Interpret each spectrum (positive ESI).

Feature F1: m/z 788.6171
184.0735 999 C5H15NO4P+
Assignment: Ion C44H87NO8P+, likely [M+H]+ of C44H86NO8P; structure open. Likely class: Glycerophospholipids.

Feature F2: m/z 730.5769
59.0496 467 C3H7O+
105.8606 107
120.0365 136
184.0741 144 C5H15NO4P+
339.2911 999 C21H39O3+
367.3210 730 C23H43O3+
387.1737 115
392.2935 242
Assignment: The ion is C41H81NO7P+. Likely class: Glycerophospholipids.

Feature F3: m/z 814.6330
184.0735 999 C5H15NO4P+
185.0776 54
Assignment: Ion C46H89NO8P+, likely [M+H]+ of C46H88NO8P; structure open. Likely class: Glycerophospholipids.

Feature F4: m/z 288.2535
88.0758 490 C4H10NO+
106.0864 999 C4H12NO2+
227.2007 206 C14H27O2+
288.2537 213 C16H34NO3+ (precursor)
Assignment: Putatively Lauryl diethanolamide (C16H33NO3, [M+H]+): CCCCCCCCCCCC(=O)N(CCO)CCO The spectrum does not place double bonds or branches. (Fatty Acyls).

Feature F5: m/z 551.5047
57.0702 119 C4H9+
71.0857 290 C5H11+
81.0699 86 C6H9+
83.0856 70 C6H11+
85.1014 83 C6H13+
95.0856 268 C7H11+
109.1016 65 C8H13+
123.1168 65 C9H15+
239.2380 113 C16H31O+
551.5056 999 C35H67O4+ (precursor)
Assignment: The ion is C35H67O4+. Likely class: Glycerolipids.

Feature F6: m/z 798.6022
184.0735 999 C5H15NO4P+
657.5826 169 C43H77O4+
Assignment: The ion is C45H85NO8P+. Likely class: Glycerophospholipids.

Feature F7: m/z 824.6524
184.0735 999 C5H15NO4P+
683.5948 94 C45H79O4+
824.6464 105 C48H91NO7P+ (precursor)
Assignment: Lipid: PC O-40:4 (C48H90NO7P, [M+H]+).

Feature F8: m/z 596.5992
311.2935 179 C20H39O2+
312.3271 247 C20H42NO+
394.1002 50
415.9861 55
596.5978 999 C38H78NO3+ (precursor)
Assignment: The ion is C38H78NO3+.

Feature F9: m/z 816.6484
184.0735 999 C5H15NO4P+
816.6577 35 C46H91NO8P+ (precursor)
Assignment: Fragments are those of a phosphatidylcholine. Mass fits PC 38:1, C46H90NO8P, as [M+H]+.

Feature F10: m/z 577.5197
57.0702 149 C4H9+
67.0545 96 C5H7+
71.0858 96 C5H11+
81.0700 145 C6H9+
83.0855 164 C6H11+
95.0857 241 C7H11+
97.1014 109 C7H13+
109.1014 94 C8H13+
239.2376 95 C16H31O+
577.5191 999 C37H69O4+ (precursor)
Assignment: The ion is C37H69O4+. Likely class: Glycerolipids.

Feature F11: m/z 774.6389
184.0735 999 C5H15NO4P+
774.6392 33 C44H89NO7P+ (precursor)
Assignment: Lipid PC O-36:1 (C44H88NO7P, [M+H]+); chains and positions are not fixed.

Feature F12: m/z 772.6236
184.0733 999 C5H15NO4P+
341.3053 51 C21H41O3+
631.5668 248 C41H75O4+
Assignment: ether phosphatidylcholine; PC O-36:2; C44H86NO7P; [M+H]+.

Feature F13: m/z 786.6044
184.0734 999 C5H15NO4P+
770.0179 32
Assignment: PC 36:2, C44H84NO8P, [M+H]+; phosphatidylcholine by its class-specific fragments.

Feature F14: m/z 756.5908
83.0858 36
95.0857 47 C7H11+
339.2902 51 C21H39O3+
364.2621 189 C18H39NO4P+
365.3043 117 C23H41O3+
367.3212 206 C23H43O3+
393.3363 999 C25H45O3+
Assignment: The ion is C43H83NO7P+. Likely class: Glycerophospholipids.

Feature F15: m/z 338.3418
57.0703 137 C4H9+
83.0858 165 C6H11+
95.0858 185 C7H11+
97.1012 233 C7H13+
111.1169 179 C8H15+
135.1173 164 C10H15+
149.1329 138 C11H17+
303.3045 343 C22H39+
321.3155 325 C22H41O+
338.3419 999 C22H44NO+ (precursor)
Assignment: C22H43NO, seen as [M+H]+: FA 22:1 amide. (fatty acid amide).

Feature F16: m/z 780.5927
61.0739 68
67.0084 72
116.1443 93 C7H18N+
389.3046 999 C25H41O3+
392.2929 137 C20H43NO4P+
564.7694 86
665.0375 96
Assignment: The ion is C45H83NO7P+. Likely class: Glycerophospholipids.

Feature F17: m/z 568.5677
60.0446 87 C2H6NO+
183.0314 76
266.2858 117 C18H36N+
284.2949 999 C18H38NO+
302.3053 432 C18H40NO2+
341.7710 70
391.0067 89
550.5565 623 C36H72NO2+
565.5016 82
568.5654 788 C36H74NO3+ (precursor)
Assignment: Lipid Cer 36:0;O2 (C36H73NO3, [M+H]+); chains and positions are not fixed.

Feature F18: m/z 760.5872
184.0734 999 C5H15NO4P+
619.5674 141 C40H75O4+
Assignment: The ion is C42H83NO8P+. Likely class: Glycerophospholipids.

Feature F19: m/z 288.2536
88.0758 455 C4H10NO+
106.0864 999 C4H12NO2+
227.2006 233 C14H27O2+
288.2532 239 C16H34NO3+ (precursor)
Assignment: [M+H]+ of C16H33NO3: Lauryl diethanolamide, CCCCCCCCCCCC(=O)N(CCO)CCO, or an isomer much like it. Likely class: Fatty Acyls.
Candidates for C16H33NO3 [M+H]+, with the chance of each: Lauryl diethanolamide, CCCCCCCCCCCC(=O)N(CCO)CCO 16%; something else 84%

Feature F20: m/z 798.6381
184.0735 999 C5H15NO4P+
657.5828 141 C43H77O4+
Assignment: Ion C46H89NO7P+, likely [M+H]+ of C46H88NO7P; structure open. Likely class: Glycerophospholipids.

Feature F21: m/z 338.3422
69.0701 132 C5H9+
71.0857 134 C5H11+
81.0698 129 C6H9+
83.0856 200 C6H11+
95.0857 149 C7H11+
97.1014 262 C7H13+
111.1170 156 C8H15+
303.3045 253 C22H39+
321.3148 285 C22H41O+
338.3416 999 C22H44NO+ (precursor)
Assignment: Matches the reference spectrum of FA 22:1 amide: C22H43NO, ion [M+H]+. Belongs to fatty acid amide.

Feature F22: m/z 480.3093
339.2894 999 C21H39O3+
Assignment: lysophosphatidylethanolamine; LPE 18:1; C23H46NO7P; [M+H]+.

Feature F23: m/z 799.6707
184.0735 999 C5H15NO4P+
185.0771 78
658.5882 86 C39H81NO4P+
Assignment: [M+H]+ of SM 41:2;O2, C46H91N2O6P (rule-based lipid annotation).

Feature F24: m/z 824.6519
103.0248 43
173.0588 44
184.0737 999 C5H15NO4P+
539.4859 42
683.6018 55
724.9493 49
Assignment: Lipid: PC O-40:4 (C48H90NO7P, [M+H]+).

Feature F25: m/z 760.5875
184.0736 999 C5H15NO4P+
Assignment: PC 34:1, C42H82NO8P, [M+H]+; phosphatidylcholine by its class-specific fragments.

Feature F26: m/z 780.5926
75.9192 140
81.0699 187 C6H9+
116.1437 158 C7H18N+
254.1501 135
361.2736 999 C23H37O3+
420.3250 534
430.9096 166
544.7692 154
639.5741 176 C43H75O3+
739.7747 158
Assignment: Ion C45H83NO7P+, likely [M+H]+ of C45H82NO7P; structure open. Likely class: Glycerophospholipids.

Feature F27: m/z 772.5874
184.0735 999 C5H15NO4P+
341.3037 155
631.5665 428 C41H75O4+
Assignment: The ion is C43H83NO8P+. Likely class: Glycerophospholipids.

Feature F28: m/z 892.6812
87.9515 49
147.1872 51
184.0736 999 C5H15NO4P+
244.2980 45
447.3252 45
541.8174 47
543.8536 53
544.3727 56
579.4660 48
806.4773 52
Assignment: phosphatidylcholine; PC 44:5; C52H94NO8P; [M+H]+.

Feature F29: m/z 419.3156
57.0702 294 C4H9+
71.0858 892 C5H11+
85.1013 524 C6H13+
107.0494 62 C7H7O+
149.0235 999 C8H5O3+
207.0979 49
310.7105 43
Assignment: Level 4: C26H43O4+.

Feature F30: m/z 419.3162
57.0703 429 C4H9+
65.8935 39
71.0858 970 C5H11+
85.1013 539 C6H13+
107.0493 790 C7H7O+
149.0234 999 C8H5O3+
149.0601 163 C9H9O2+
167.0344 38
191.1200 37
207.0999 94
Assignment: The ion is C26H43O4+.

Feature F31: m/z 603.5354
69.0701 166 C5H9+
81.0700 177 C6H9+
83.0856 179 C6H11+
95.0857 213 C7H11+
97.1013 127 C7H13+
109.1014 154 C8H13+
121.1012 128 C9H13+
135.1170 106 C10H15+
265.2517 136 C18H33O+
603.5351 999 C39H71O4+ (precursor)
Assignment: The ion is C39H71O4+. Likely class: Glycerolipids.

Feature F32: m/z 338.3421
69.0701 169 C5H9+
81.0701 130 C6H9+
83.0857 237 C6H11+
95.0856 155 C7H11+
97.1013 284 C7H13+
111.1170 173 C8H15+
114.0913 124 C6H12NO+
303.3050 380 C22H39+
321.3149 385 C22H41O+
338.3419 999 C22H44NO+ (precursor)
Assignment: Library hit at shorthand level: FA 22:1 amide | C22H43NO | [M+H]+. Class: fatty acid amide.

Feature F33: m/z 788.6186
184.0735 999 C5H15NO4P+
185.0773 58
Assignment: phosphatidylcholine; PC 36:1; C44H86NO8P; [M+H]+.

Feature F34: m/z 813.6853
184.0735 999 C5H15NO4P+
Assignment: Lipid SM 42:2;O2 (C47H93N2O6P, [M+H]+); chains and positions are not fixed.

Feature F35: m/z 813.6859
184.0735 999 C5H15NO4P+
Assignment: Ion C47H94N2O6P+, likely [M+H]+ of C47H93N2O6P; structure open. Likely class: Sphingolipids.

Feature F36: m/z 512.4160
59.0608 81
89.0599 667 C4H9O2+
133.0861 999 C6H13O3+
168.0658 130 C8H10NO3+
177.1123 454 C8H17O4+
206.0146 84
256.2656 134
283.2642 113
327.2010 595 C14H31O8+
Assignment: Ion C26H58NO8+, likely [M+NH4]+ of C26H54O8; structure open. Likely class: Organooxygen compounds.
Candidates for C26H54O8 [M+NH4]+, with the chance of each: Dodecylheptaglycol, CCCCCCCCCCCCOCCOCCOCCOCCOCCOCCOCCO 30%; CCCCCCCCCCC(C)OCCOCCOCCOCCOCCOCCOCCO (in silico) 5%; something else 65%

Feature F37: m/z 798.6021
57.0703 32
71.0857 33
81.0700 33
95.0856 46 C7H11+
184.0736 410 C5H15NO4P+
657.5825 999 C43H77O4+
Assignment: The ion is C45H85NO8P+. Likely class: Glycerophospholipids.

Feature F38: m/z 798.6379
95.0858 50 C7H11+
184.0736 999 C5H15NO4P+
657.5827 947 C43H77O4+
Assignment: [M+H]+ of PC O-38:3, C46H88NO7P (rule-based lipid annotation).

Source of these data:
Source: Homo sapiens
Instrument: Thermo Q Exactive Orbitrap
Genotype: THEM6 knockout 2 (CRISPR)
Material: prostate cancer cells
Extract: butanol-methanol 1:1
Strain: 22Rv1
This injection: condition: 22rv1_T6_KO2; chromatography: Reversed phase; Acquity CSH C18 (100 x 2.1mm, 1.7um)
Title: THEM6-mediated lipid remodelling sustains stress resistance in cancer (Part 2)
